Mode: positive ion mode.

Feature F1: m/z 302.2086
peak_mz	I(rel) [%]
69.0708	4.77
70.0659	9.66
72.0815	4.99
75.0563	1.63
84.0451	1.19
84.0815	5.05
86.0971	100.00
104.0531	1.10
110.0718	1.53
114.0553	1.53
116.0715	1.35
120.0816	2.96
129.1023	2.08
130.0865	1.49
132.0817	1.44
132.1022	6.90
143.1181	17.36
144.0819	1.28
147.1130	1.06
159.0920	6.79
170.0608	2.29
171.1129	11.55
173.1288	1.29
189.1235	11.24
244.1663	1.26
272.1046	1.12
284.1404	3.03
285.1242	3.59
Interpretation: C14H28N3O4+; most likely C14H27N3O4 as [M+H]+. No structure assigned. Confidence 0.98. RT = 2.4 min.
Ranked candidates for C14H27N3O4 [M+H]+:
CC(C)CC(N)C(=O)NCC(=O)NC(CC(C)C)C(=O)O, p=0.13
Leu-Gly-Ile, CCC(C)C(NC(=O)CNC(=O)C(N)CC(C)C)C(=O)O, p=0.08
Ile-Gly-Leu, CCC(C)C(N)C(=O)NCC(=O)NC(CC(C)C)C(=O)O, p=0.07
Ile-Gly-Ile, CCC(C)C(N)C(=O)NCC(=O)NC(C(=O)O)C(C)CC, p=0.05
not listed, p=0.67
Fragment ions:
69.0708 = C5H9+
70.0659 = C4H8N+
72.0815 = C4H10N+
84.0815 = C5H10N+
86.0971 = C5H12N+
132.1022 = C6H14NO2+ (C8H14N2O2 lost)
143.1181 = C7H15N2O+ (C7H13NO3 lost)
159.0920 = C10H11N2+ (C4H17NO4 lost)
171.1129 = C8H15N2O2+ (C6H13NO2 lost)
189.1235 = C8H17N2O3+ (C6H11NO lost)

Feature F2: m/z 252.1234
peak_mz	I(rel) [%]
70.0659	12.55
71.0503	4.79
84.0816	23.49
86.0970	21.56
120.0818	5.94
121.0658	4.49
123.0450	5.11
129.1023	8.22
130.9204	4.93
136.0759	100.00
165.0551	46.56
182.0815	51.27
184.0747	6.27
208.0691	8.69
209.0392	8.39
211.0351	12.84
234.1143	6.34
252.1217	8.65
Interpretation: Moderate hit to Tyr-C4:0, CCCC(=O)NC(Cc1ccc(O)cc1)C(=O)O; C13H17NO4 as [M+H]+. The formula is firmer than the structure. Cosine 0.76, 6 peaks. RT = 2.5 min.
Fragment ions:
71.0503 = C4H7O+ (C9H11NO3 lost)
120.0818 = C8H10N+ (C5H8O4 lost)
123.0450 = C7H7O2+ (C6H11NO2 lost)
136.0759 = C8H10NO+ (C5H8O3 lost)
165.0551 = C9H9O3+ (C4H9NO lost)
182.0815 = C9H12NO3+ (C4H6O lost)
252.1217 = precursor

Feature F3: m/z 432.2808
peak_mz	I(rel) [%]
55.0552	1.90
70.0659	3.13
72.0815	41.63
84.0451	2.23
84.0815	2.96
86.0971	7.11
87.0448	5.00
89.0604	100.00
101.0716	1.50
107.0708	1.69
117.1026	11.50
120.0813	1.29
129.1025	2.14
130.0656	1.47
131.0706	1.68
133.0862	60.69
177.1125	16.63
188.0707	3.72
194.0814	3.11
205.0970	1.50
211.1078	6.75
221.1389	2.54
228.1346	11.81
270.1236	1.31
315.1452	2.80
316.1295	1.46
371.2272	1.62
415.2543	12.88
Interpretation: Ion formula C18H42NO10+; adduct and structure open. Likely class: Organooxygen compounds. Confidence 1.00. RT = 2.5 min.
Fragment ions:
87.0448 = C4H7O2+
89.0604 = C4H9O2+
133.0862 = C6H13O3+
177.1125 = C8H17O4+
415.2543 = C18H39O10+ (NH3 lost)

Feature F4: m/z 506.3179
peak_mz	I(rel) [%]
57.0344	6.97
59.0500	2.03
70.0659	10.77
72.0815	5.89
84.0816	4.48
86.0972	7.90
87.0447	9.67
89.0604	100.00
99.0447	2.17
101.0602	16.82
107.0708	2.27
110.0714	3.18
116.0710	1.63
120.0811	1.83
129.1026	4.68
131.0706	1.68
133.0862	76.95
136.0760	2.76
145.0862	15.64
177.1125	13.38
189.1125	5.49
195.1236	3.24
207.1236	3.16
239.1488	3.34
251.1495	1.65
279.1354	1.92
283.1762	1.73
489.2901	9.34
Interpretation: C21H48NO12+; most likely C21H44O12 as [M+NH4]+. No structure assigned. Confidence 0.98. RT = 2.5 min.
Ranked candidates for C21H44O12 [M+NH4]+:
OCCOCCOCCOCCOCCOCC(O)COCCOCCOCCOCCO (in silico), p=0.06
OCCOCCOCCOCCOCCOCCOCC(O)COCCOCCOCCO (in silico), p=0.06
not listed, p=0.88
Fragment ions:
57.0344 = C3H5O+
87.0447 = C4H7O2+
89.0604 = C4H9O2+
101.0602 = C5H9O2+
133.0862 = C6H13O3+
145.0862 = C7H13O3+
177.1125 = C8H17O4+
189.1125 = C9H17O4+

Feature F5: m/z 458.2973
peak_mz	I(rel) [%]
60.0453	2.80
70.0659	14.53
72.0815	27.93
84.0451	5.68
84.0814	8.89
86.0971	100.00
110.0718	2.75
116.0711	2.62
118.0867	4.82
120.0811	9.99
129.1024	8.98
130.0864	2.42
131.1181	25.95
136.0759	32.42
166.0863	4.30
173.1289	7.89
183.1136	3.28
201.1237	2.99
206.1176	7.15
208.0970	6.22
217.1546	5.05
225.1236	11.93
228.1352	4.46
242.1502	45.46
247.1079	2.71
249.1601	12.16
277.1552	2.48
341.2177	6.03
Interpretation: C21H40N5O6+; most likely C21H39N5O6 as [M+H]+. No structure assigned. Likely class: Polypeptides. Confidence 0.98. RT = 2.5 min.
Ranked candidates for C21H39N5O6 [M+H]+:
CCC(C)C(N)C(=O)NC(CCC(N)=O)C(=O)NC(C(=O)NC(C(=O)O)C(C)C)C(C)C (in silico), p=0.06
CC(C)CC(N)C(=O)NC(CCC(N)=O)C(=O)NC(C(=O)NC(C(=O)O)C(C)C)C(C)C (in silico), p=0.04
not listed, p=0.90
Fragment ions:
70.0659 = C4H8N+
72.0815 = C4H10N+
84.0451 = C4H6NO+
84.0814 = C5H10N+
86.0971 = C5H12N+
118.0867 = C5H12NO2+
120.0811 = C8H10N+
129.1024 = C6H13N2O+
131.1181 = C6H15N2O+
136.0759 = C8H10NO+
166.0863 = C9H12NO2+
173.1289 = C8H17N2O2+
206.1176 = C12H16NO2+
208.0970 = C11H14NO3+
217.1546 = C10H21N2O3+
225.1236 = C11H17N2O3+
228.1352 = C10H18N3O3+
242.1502 = C11H20N3O3+
249.1601 = C14H21N2O2+

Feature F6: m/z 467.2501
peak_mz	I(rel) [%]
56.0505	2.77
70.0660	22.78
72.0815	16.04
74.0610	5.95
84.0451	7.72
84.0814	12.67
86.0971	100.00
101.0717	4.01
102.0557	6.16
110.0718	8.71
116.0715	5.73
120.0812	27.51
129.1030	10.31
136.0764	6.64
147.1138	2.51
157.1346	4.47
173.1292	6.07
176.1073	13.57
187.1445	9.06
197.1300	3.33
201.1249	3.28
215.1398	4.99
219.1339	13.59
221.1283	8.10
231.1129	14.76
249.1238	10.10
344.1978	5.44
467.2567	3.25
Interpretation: C22H35N4O7+; most likely C22H34N4O7 as [M+H]+. No structure assigned. Confidence 0.97. RT = 2.5 min.
Ranked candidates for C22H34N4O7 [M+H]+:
CCC(C)C(NC(=O)C(NC(=O)C(N)Cc1ccccc1)C(C)O)C(=O)NC(CO)C(=O)O (in silico), p=0.15
not listed, p=0.85
Fragment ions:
70.0660 = C4H8N+
72.0815 = C4H10N+
74.0610 = C3H8NO+
84.0451 = C4H6NO+
84.0814 = C5H10N+
86.0971 = C5H12N+
101.0717 = C4H9N2O+
102.0557 = C4H8NO2+
110.0718 = C5H8N3+
116.0715 = C5H10NO2+
120.0812 = C8H10N+
129.1030 = C6H13N2O+
136.0764 = C8H10NO+
157.1346 = C8H17N2O+
173.1292 = C8H17N2O2+
176.1073 = C11H14NO+
187.1445 = C9H19N2O2+
215.1398 = C10H19N2O3+
219.1339 = C9H19N2O4+
221.1283 = C12H17N2O2+
231.1129 = C13H15N2O2+
249.1238 = C13H17N2O3+
344.1978 = C19H26N3O3+ (C3H9NO4 lost)
467.2567 = precursor

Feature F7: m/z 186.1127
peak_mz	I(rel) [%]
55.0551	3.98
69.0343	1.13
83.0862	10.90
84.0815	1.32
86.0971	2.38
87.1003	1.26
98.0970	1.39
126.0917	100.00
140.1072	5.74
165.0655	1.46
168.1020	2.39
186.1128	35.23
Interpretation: Ion formula C9H16NO3+; adduct and structure open. Confidence 0.99. RT = 2.5 min.
Fragment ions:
83.0862 = C6H11+ (C3H5NO3 lost)
126.0917 = C7H12NO+ (C2H4O2 lost)
140.1072 = C8H14NO+ (CH2O2 lost)
186.1128 = precursor

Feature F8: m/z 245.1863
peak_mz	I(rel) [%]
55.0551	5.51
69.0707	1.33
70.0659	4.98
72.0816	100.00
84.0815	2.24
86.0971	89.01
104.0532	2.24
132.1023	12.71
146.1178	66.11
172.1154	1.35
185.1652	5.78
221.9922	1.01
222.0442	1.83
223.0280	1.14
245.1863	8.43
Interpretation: C12H25N2O3+; most likely C12H24N2O3 as [M+H]+. No structure assigned. Likely class: Carboxylic acids and derivatives. Confidence 1.00. RT = 2.5 min.
Fragment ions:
55.0551 = C4H7+ (C8H18N2O3 lost)
70.0659 = C4H8N+ (C8H17NO3 lost)
72.0816 = C4H10N+ (C8H15NO3 lost)
86.0971 = C5H12N+ (C7H13NO3 lost)
132.1023 = C6H14NO2+ (C6H11NO lost)
146.1178 = C7H16NO2+ (C5H9NO lost)
185.1652 = C10H21N2O+ (C2H4O2 lost)
245.1863 = precursor

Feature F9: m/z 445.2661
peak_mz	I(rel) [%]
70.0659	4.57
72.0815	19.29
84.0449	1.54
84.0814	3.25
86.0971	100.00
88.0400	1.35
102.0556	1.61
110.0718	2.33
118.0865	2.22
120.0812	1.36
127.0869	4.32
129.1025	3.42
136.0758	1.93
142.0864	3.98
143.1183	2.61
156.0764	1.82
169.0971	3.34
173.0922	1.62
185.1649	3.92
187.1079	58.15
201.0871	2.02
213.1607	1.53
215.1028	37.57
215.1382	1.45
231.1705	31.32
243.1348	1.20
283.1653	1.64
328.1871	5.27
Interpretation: C20H37N4O7+; most likely C20H36N4O7 as [M+H]+. No structure assigned. Likely class: Polypeptides. Confidence 0.99. RT = 2.5 min.
Ranked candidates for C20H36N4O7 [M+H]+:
CC(C)CC(NC(=O)C(NC(=O)C(N)CC(=O)O)C(C)C)C(=O)NC(C(=O)O)C(C)C (in silico), p=0.16
CCC(C)C(NC(=O)C(NC(=O)C(N)CC(=O)O)C(C)C)C(=O)NC(C(=O)O)C(C)C (in silico), p=0.03
not listed, p=0.81
Fragment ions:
70.0659 = C4H8N+
72.0815 = C4H10N+
86.0971 = C5H12N+
127.0869 = C6H11N2O+
187.1079 = C8H15N2O3+
215.1028 = C9H15N2O4+
231.1705 = C11H23N2O3+
328.1871 = C15H26N3O5+ (C5H11NO2 lost)

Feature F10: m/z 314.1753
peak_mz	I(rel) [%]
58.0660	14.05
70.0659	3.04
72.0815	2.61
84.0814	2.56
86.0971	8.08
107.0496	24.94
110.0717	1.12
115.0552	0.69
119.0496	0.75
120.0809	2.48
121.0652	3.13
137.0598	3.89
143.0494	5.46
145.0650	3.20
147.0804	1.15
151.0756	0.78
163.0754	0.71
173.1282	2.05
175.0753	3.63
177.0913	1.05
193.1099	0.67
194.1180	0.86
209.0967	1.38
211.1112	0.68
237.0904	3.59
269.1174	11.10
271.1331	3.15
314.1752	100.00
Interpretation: [M]+ of C19H24NO3: Lotusine, COc1cc2c(cc1O)CC[N+](C)(C)C2Cc1ccc(O)cc1, or an isomer much like it. Likely class: Isoquinolines and derivatives. Confidence 0.90. RT = 2.5 min.
Ranked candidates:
Lotusine, COc1cc2c(cc1O)CC[N+](C)(C)C2Cc1ccc(O)cc1 as [M]+, p=0.26
Magnocurarine, COc1cc2c(cc1O)C(Cc1ccc([O-])cc1)[N+](C)(C)CC2 as [M]+, p=0.12
Oblongine, COc1ccc2c(c1O)C(Cc1ccc(O)cc1)[N+](C)(C)CC2 as [M]+, p=0.08
not listed, p=0.54
Fragment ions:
58.0660 = C3H8N+
70.0659 = C4H8N+
72.0815 = C4H10N+
84.0814 = C5H10N+
86.0971 = C5H12N+
107.0496 = C7H7O+
120.0809 = C8H10N+ (C11H14O3 lost)
121.0652 = C8H9O+ (C11H15NO2 lost)
137.0598 = C8H9O2+ (C11H15NO lost)
143.0494 = C10H7O+ (C9H17NO2 lost)
145.0650 = C10H9O+ (C9H15NO2 lost)
147.0804 = C10H11O+ (C9H13NO2 lost)
175.0753 = C11H11O2+ (C8H13NO lost)
177.0913 = C11H13O2+ (C8H11NO lost)
209.0967 = C15H13O+ (C4H11NO2 lost)
269.1174 = C17H17O3+ (C2H7N lost)
271.1331 = C17H19O3+ (C2H5N lost)
314.1752 = precursor

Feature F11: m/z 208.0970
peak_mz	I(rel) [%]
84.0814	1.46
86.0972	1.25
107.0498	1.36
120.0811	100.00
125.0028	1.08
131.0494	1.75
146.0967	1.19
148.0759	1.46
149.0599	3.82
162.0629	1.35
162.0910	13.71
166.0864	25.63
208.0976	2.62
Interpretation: [M+H]+, C11H13NO3, CC(=O)NC(Cc1ccccc1)C(=O)O, N-acetylphenylalanine [level 2]. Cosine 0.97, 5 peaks. RT = 2.5 min.
Fragment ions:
120.0811 = C8H10N+ phenylalanine immonium
131.0494 = C9H7O+ (C2H7NO2 lost)
149.0599 = C9H9O2+ (C2H5NO lost)
162.0910 = C10H12NO+ (CH2O2 lost)
166.0864 = C9H12NO2+ (C2H2O lost)
208.0976 = precursor

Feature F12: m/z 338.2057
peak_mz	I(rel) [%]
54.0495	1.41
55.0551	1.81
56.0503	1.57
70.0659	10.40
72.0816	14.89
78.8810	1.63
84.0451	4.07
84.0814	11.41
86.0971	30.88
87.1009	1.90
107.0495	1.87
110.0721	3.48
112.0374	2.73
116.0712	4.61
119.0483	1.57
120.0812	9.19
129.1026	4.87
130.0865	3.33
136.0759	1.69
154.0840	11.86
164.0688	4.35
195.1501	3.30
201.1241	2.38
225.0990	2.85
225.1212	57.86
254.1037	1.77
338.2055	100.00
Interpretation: C15H29N3NaO4+; most likely C15H29N3O4 as [M+Na]+. No structure assigned. Confidence 0.97. RT = 2.5 min.
Fragment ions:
70.0659 = C4H8N+
72.0816 = C4H10N+
84.0451 = C4H6NO+
84.0814 = C5H10N+
86.0971 = C5H12N+
110.0721 = C5H8N3+
112.0374 = C3H7NNaO2+
116.0712 = C5H10NO2+
120.0812 = C8H10N+
129.1026 = C6H13N2O+
130.0865 = C6H12NO2+
154.0840 = C6H13NNaO2+ (C9H16N2O2 lost)
164.0688 = C7H11NNaO2+ (C8H18N2O2 lost)
195.1501 = C11H19N2O+ (C4H10NNaO3 lost)
201.1241 = C9H17N2O3+ (C6H12NNaO lost)
225.1212 = C9H18N2NaO3+ (C6H11NO lost)
338.2055 = precursor

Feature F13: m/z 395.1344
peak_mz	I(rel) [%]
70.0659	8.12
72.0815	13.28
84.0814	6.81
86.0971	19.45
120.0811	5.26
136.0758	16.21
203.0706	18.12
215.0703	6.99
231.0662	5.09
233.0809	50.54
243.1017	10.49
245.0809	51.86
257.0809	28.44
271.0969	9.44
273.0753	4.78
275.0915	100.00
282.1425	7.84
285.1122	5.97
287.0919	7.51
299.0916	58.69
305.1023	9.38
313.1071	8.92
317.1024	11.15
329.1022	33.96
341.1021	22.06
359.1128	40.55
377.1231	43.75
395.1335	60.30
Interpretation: aloesin, C19H22O9, [M+H]+, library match (level 2). SMILES CC(=O)Cc1cc(=O)c2c(C)cc(O)c(C3OC(CO)C(O)C(O)C3O)c2o1. Compound class: Organic oxygen compounds > Organooxygen compounds. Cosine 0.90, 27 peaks. RT = 2.5 min.
Fragment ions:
203.0706 = C12H11O3+ (C7H12O6 lost)
215.0703 = C13H11O3+ (C6H12O6 lost)
231.0662 = C13H11O4+ (C6H12O5 lost)
233.0809 = C13H13O4+ (C6H10O5 lost)
243.1017 = C15H15O3+ (C4H8O6 lost)
245.0809 = C14H13O4+ (C5H10O5 lost)
257.0809 = C15H13O4+ (C4H10O5 lost)
271.0969 = C16H15O4+ (C3H8O5 lost)
275.0915 = C15H15O5+ (C4H8O4 lost)
287.0919 = C16H15O5+ (C3H8O4 lost)
299.0916 = C17H15O5+ (C2H8O4 lost)
305.1023 = C16H17O6+ (C3H6O3 lost)
313.1071 = C18H17O5+ (CH6O4 lost)
317.1024 = C17H17O6+ (C2H6O3 lost)
329.1022 = C18H17O6+ (CH6O3 lost)
341.1021 = C19H17O6+ (3 H2O lost)
359.1128 = C19H19O7+ (2 H2O lost)
377.1231 = C19H21O8+ (H2O lost)
395.1335 = precursor

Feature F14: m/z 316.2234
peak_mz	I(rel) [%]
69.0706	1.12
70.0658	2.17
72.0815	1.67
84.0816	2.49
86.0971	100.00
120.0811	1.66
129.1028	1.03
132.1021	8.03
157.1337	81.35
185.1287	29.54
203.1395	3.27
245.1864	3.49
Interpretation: C15H30N3O4+; most likely C15H29N3O4 as [M+H]+. No structure assigned. Confidence 1.00. RT = 2.6 min.
Ranked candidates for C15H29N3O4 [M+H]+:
Ala-Ile-Ile, CCC(C)C(NC(=O)C(NC(=O)C(C)N)C(C)CC)C(=O)O, p=0.08
Ala-Ile-Leu, CCC(C)C(NC(=O)C(C)N)C(=O)NC(CC(C)C)C(=O)O, p=0.06
Ala-Leu-Ile, CCC(C)C(NC(=O)C(CC(C)C)NC(=O)C(C)N)C(=O)O, p=0.05
Ala-Leu-Leu, CC(C)CC(NC(=O)C(CC(C)C)NC(=O)C(C)N)C(=O)O, p=0.03
not listed, p=0.78
Fragment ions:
86.0971 = C5H12N+
132.1021 = C6H14NO2+ (C9H16N2O2 lost)
157.1337 = C8H17N2O+ (C7H13NO3 lost)
185.1287 = C9H17N2O2+ (C6H13NO2 lost)

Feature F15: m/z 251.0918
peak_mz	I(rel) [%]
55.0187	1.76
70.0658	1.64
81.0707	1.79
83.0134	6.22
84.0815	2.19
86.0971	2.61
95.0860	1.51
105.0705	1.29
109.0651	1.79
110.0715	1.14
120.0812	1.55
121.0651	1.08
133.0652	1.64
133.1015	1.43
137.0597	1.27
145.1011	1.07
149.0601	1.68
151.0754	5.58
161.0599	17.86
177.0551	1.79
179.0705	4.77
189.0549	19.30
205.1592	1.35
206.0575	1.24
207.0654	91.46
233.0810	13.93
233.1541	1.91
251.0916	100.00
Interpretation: C13H15O5+; most likely C13H14O5 as [M+H]+. No structure assigned. Confidence 0.96. RT = 2.6 min.
Fragment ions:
83.0134 = C4H3O2+ (C9H12O3 lost)
151.0754 = C9H11O2+ (C4H4O3 lost)
161.0599 = C10H9O2+ (C3H6O3 lost)
179.0705 = C10H11O3+ (C3H4O2 lost)
189.0549 = C11H9O3+ (C2H6O2 lost)
207.0654 = C11H11O4+ (C2H4O lost)
233.0810 = C13H13O4+ (H2O lost)
251.0916 = precursor

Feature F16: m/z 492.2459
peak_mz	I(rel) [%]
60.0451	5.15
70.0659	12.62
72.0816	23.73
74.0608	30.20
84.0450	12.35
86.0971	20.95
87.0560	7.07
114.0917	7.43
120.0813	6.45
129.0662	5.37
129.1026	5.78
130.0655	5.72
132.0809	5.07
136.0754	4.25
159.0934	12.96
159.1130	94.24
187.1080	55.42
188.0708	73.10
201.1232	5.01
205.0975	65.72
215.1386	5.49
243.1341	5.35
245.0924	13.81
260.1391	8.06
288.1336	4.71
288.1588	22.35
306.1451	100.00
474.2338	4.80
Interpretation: C23H34N5O7+; most likely C23H33N5O7 as [M+H]+. No structure assigned. Confidence 0.99. RT = 2.6 min.
Ranked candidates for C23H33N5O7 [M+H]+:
CC(C)C(NC(=O)C(N)CO)C(=O)NC(C(=O)NC(Cc1c[nH]c2ccccc12)C(=O)O)C(C)O (in silico), p=0.21
not listed, p=0.79
Fragment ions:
60.0451 = C2H6NO+
70.0659 = C4H8N+
72.0816 = C4H10N+
74.0608 = C3H8NO+
84.0450 = C4H6NO+
86.0971 = C5H12N+
87.0560 = C3H7N2O+
114.0917 = C6H12NO+
120.0813 = C8H10N+
129.0662 = C5H9N2O2+
129.1026 = C6H13N2O+
130.0655 = C9H8N+
132.0809 = C9H10N+
136.0754 = C8H10NO+
159.1130 = C7H15N2O2+
187.1080 = C8H15N2O3+
188.0708 = C11H10NO2+
201.1232 = C9H17N2O3+
205.0975 = C11H13N2O2+
243.1341 = C11H19N2O4+
245.0924 = C13H13N2O3+
306.1451 = C15H20N3O4+ (C8H14N2O3 lost)

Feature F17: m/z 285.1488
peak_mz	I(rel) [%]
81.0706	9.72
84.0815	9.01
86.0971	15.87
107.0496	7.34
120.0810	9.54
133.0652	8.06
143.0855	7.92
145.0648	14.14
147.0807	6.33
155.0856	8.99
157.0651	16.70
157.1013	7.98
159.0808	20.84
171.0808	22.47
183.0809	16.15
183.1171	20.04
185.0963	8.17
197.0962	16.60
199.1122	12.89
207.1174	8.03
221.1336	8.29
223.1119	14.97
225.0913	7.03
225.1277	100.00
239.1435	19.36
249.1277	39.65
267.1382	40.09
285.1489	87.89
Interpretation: Level 4: C18H21O3+. RT = 2.6 min.
Fragment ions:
81.0706 = C6H9+
107.0496 = C7H7O+ (C11H14O2 lost)
133.0652 = C9H9O+ (C9H12O2 lost)
143.0855 = C11H11+ (C7H10O3 lost)
145.0648 = C10H9O+ (C8H12O2 lost)
147.0807 = C10H11O+ (C8H10O2 lost)
155.0856 = C12H11+ (C6H10O3 lost)
157.0651 = C11H9O+ (C7H12O2 lost)
157.1013 = C12H13+ (C6H8O3 lost)
159.0808 = C11H11O+ (C7H10O2 lost)
171.0808 = C12H11O+ (C6H10O2 lost)
183.0809 = C13H11O+ (C5H10O2 lost)
183.1171 = C14H15+ (C4H6O3 lost)
185.0963 = C13H13O+ (C5H8O2 lost)
197.0962 = C14H13O+ (C4H8O2 lost)
199.1122 = C14H15O+ (C4H6O2 lost)
207.1174 = C16H15+ (C2H6O3 lost)
221.1336 = C17H17+ (CH2O2 + H2O lost)
223.1119 = C16H15O+ (C2H6O2 lost)
225.0913 = C15H13O2+ (C3H8O lost)
225.1277 = C16H17O+ (C2H4O2 lost)
239.1435 = C17H19O+ (CH2O2 lost)
249.1277 = C18H17O+ (2 H2O lost)
267.1382 = C18H19O2+ (H2O lost)
285.1489 = precursor

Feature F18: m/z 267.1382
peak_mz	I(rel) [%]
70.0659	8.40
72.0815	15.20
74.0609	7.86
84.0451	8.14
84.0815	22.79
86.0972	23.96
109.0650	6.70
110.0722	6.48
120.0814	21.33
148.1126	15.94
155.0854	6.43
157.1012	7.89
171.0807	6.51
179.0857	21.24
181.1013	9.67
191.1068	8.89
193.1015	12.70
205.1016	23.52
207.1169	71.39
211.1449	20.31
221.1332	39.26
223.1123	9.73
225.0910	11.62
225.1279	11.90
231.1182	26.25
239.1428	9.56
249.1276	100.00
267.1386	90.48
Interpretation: Level 4: C18H19O2+. May be an in-source fragment of F17. RT = 2.6 min.
Fragment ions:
109.0650 = C7H9O+ (C11H10O lost)
155.0854 = C12H11+ (C6H8O2 lost)
157.1012 = C12H13+ (C6H6O2 lost)
171.0807 = C12H11O+ (C6H8O lost)
179.0857 = C14H11+ (C4H8O2 lost)
181.1013 = C14H13+ (C4H6O2 lost)
191.1068 = C12H15O2+ (C6H4 lost)
193.1015 = C15H13+ (C3H6O2 lost)
205.1016 = C16H13+ (C2H6O2 lost)
207.1169 = C16H15+ (C2H4O2 lost)
221.1332 = C17H17+ (CH2O2 lost)
223.1123 = C16H15O+ (C2H4O lost)
225.0910 = C15H13O2+ (C3H6 lost)
225.1279 = C16H17O+ (C2H2O lost)
231.1182 = C18H15+ (2 H2O lost)
249.1276 = C18H17O+ (H2O lost)
267.1386 = precursor

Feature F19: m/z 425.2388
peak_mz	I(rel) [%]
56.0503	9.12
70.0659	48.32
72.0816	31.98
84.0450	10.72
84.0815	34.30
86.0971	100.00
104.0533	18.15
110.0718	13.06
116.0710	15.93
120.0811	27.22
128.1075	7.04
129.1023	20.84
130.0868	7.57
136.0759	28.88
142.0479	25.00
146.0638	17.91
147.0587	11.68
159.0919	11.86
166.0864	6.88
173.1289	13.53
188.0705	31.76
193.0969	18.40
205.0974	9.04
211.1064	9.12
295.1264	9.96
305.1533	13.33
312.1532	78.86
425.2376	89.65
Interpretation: C18H34N4NaO6+; most likely C18H34N4O6 as [M+Na]+. No structure assigned. Another ion of the same compound would help confirm this. Confidence 0.91. RT = 2.6 min.
Fragment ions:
56.0503 = C3H6N+
70.0659 = C4H8N+
72.0816 = C4H10N+
84.0450 = C4H6NO+
84.0815 = C5H10N+
86.0971 = C5H12N+
110.0718 = C5H8N3+
116.0710 = C5H10NO2+
120.0811 = C8H10N+
128.1075 = C7H14NO+
129.1023 = C6H13N2O+
130.0868 = C6H12NO2+
136.0759 = C8H10NO+
142.0479 = C4H9NNaO3+
159.0919 = C10H11N2+
166.0864 = C9H12NO2+
173.1289 = C8H17N2O2+
188.0705 = C11H10NO2+
193.0969 = C10H13N2O2+
205.0974 = C11H13N2O2+
211.1064 = C8H16N2NaO3+
295.1264 = C12H20N2NaO5+ (C6H14N2O lost)
312.1532 = C12H23N3NaO5+ (C6H11NO lost)
425.2376 = precursor

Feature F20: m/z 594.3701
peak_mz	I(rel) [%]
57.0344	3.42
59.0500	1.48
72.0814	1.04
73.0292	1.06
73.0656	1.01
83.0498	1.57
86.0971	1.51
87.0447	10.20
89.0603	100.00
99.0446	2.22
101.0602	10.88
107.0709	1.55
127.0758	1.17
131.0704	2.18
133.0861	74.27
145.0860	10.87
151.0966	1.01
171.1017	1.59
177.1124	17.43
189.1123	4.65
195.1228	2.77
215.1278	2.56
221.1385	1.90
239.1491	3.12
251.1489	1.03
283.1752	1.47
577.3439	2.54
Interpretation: C25H56NO14+; most likely C25H52O14 as [M+NH4]+. No structure assigned. Likely class: Glycerolipids. Confidence 0.97. RT = 2.6 min.
Ranked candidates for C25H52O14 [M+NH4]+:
OCCOCCOCCOCCOCCOCCOCC(O)COCCOCCOCCOCCOCCO (in silico), p=0.07
OCCOCCOCCOCCOCCOCCOCCOCCOCCOCCOCCOCC(O)CO (in silico), p=0.05
COC(O)COCCOCCOCCOCCOCCOCCOCCOCCOCCOCCOCCO, p=0.04
OCCOCCOCCOCCOCCOCCOCCOCC(O)COCCOCCOCCOCCO (in silico), p=0.03
not listed, p=0.81
Fragment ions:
87.0447 = C4H7O2+
89.0603 = C4H9O2+
101.0602 = C5H9O2+
133.0861 = C6H13O3+
145.0860 = C7H13O3+
177.1124 = C8H17O4+
189.1123 = C9H17O4+

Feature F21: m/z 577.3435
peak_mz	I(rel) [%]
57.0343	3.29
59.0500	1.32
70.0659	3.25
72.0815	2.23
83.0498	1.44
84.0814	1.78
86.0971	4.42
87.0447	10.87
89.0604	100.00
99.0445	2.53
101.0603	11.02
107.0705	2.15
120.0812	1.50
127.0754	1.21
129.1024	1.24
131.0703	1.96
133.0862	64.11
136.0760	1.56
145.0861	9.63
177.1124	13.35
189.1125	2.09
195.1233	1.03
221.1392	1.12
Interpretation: Ion formula C25H53O14+; adduct and structure open. Confidence 0.95. RT = 2.6 min.
Fragment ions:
87.0447 = C4H7O2+
89.0604 = C4H9O2+
101.0603 = C5H9O2+
133.0862 = C6H13O3+
145.0861 = C7H13O3+
177.1124 = C8H17O4+

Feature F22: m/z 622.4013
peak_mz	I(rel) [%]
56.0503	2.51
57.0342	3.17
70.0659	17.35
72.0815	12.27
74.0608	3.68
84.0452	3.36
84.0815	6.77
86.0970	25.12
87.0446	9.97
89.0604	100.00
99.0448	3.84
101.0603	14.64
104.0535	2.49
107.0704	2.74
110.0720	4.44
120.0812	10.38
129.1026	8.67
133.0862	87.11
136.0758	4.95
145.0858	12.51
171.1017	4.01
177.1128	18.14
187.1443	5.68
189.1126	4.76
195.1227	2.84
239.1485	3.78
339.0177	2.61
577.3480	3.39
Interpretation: Ion formula C27H60NO14+; adduct and structure open. Confidence 0.92. RT = 2.7 min.
Fragment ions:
87.0446 = C4H7O2+
89.0604 = C4H9O2+
101.0603 = C5H9O2+
133.0862 = C6H13O3+
145.0858 = C7H13O3+
171.1017 = C9H15O3+
177.1128 = C8H17O4+
189.1126 = C9H17O4+

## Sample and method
Species: Homo sapiens
Mass spectrometer: Q Exactive
Run details: clinical group: rheumatoid arthritis; method: C18 reverse phase, ESI positive, Q Exactive; material: feces; time: visit T1; extract: methanol-water (1:1); treatment: anti-inflammatory diet
Data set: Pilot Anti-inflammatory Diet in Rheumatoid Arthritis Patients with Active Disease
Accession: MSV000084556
